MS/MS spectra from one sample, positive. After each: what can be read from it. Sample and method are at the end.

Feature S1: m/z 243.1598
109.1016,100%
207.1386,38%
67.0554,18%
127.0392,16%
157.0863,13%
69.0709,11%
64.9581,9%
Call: Likely formula C13H22O4 ([M+H]+, ion C13H23O4+). Estimated probability 0.94. Observed at 921 s.
Fragment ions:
- 69.0709 = C5H9+ (loss of C8H14O4)
- 109.1016 = C8H13+ (loss of C5H10O4)
- 127.0392 = C6H7O3+ (loss of C7H16O)
- 157.0863 = C8H13O3+ (loss of C5H10O)
- 207.1386 = C13H19O2+ (loss of 2 H2O)

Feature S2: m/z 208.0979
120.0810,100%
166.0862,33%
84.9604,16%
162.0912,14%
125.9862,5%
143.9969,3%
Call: Level 2: N-acetylphenylalanine | C11H13NO3 | [M+H]+ | C(=O)(O)C(Cc1ccccc1)NC(C)=O. (Organic acids and derivatives > Carboxylic acids and derivatives). Observed at 919 s.
Fragment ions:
- 120.0810 = C8H10N+ phenylalanine immonium
- 162.0912 = C10H12NO+ (loss of CH2O2)
- 166.0862 = C9H12NO2+ (loss of C2H2O)

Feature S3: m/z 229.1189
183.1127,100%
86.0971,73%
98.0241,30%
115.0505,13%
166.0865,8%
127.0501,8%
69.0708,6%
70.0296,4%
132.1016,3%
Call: Likely formula C10H16N2O4 ([M+H]+, ion C10H17N2O4+). Likely class: Carboxylic acids and derivatives. Estimated probability 0.99. Observed at 919 s.
Possible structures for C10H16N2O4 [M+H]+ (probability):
- CC(C)CC(NC(=O)C=CC(N)=O)C(=O)O (in silico), p=0.16
- CCC(C)C(NC(=O)C=CC(N)=O)C(=O)O (in silico), p=0.05
- none of these, p=0.79
Fragment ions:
- 69.0708 = C5H9+ (loss of C5H8N2O4)
- 86.0971 = C5H12N+ (loss of C5H5NO4)
- 98.0241 = C4H4NO2+ (loss of C6H13NO2)
- 115.0505 = C4H7N2O2+ (loss of C6H10O2)
- 127.0501 = C5H7N2O2+ (loss of C5H10O2)
- 166.0865 = C9H12NO2+ (loss of CH5NO2)
- 183.1127 = C9H15N2O2+ (loss of CH2O2)

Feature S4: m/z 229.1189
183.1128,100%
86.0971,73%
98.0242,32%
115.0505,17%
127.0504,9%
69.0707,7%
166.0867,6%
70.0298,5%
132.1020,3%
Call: Likely formula C10H16N2O4 ([M+H]+, ion C10H17N2O4+). Likely class: Carboxylic acids and derivatives. Estimated probability 0.99. Observed at 920 s.
Possible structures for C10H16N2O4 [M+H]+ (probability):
- CC(C)CC(NC(=O)C=CC(N)=O)C(=O)O (in silico), p=0.16
- CCC(C)C(NC(=O)C=CC(N)=O)C(=O)O (in silico), p=0.05
- none of these, p=0.79
Fragment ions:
- 69.0707 = C5H9+ (loss of C5H8N2O4)
- 86.0971 = C5H12N+ (loss of C5H5NO4)
- 98.0242 = C4H4NO2+ (loss of C6H13NO2)
- 115.0505 = C4H7N2O2+ (loss of C6H10O2)
- 127.0504 = C5H7N2O2+ (loss of C5H10O2)
- 166.0867 = C9H12NO2+ (loss of CH5NO2)
- 183.1128 = C9H15N2O2+ (loss of CH2O2)

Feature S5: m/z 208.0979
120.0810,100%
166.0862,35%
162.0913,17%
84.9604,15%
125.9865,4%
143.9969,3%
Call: N-acetylphenylalanine, C11H13NO3, [M+H]+, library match (level 2). SMILES CC(=O)NC(Cc1ccccc1)C(=O)O. Class: Carboxylic acids and derivatives. Observed at 920 s.
Fragment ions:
- 120.0810 = C8H10N+ phenylalanine immonium
- 162.0913 = C10H12NO+ (loss of CH2O2)
- 166.0862 = C9H12NO2+ (loss of C2H2O)

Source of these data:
Organism: Streptomyces coelicolor
Mass spectrometer: Diones UltiMate 3000
Preparation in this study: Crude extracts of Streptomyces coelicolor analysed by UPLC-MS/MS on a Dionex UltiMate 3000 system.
Title: Streptomyces data August 2019
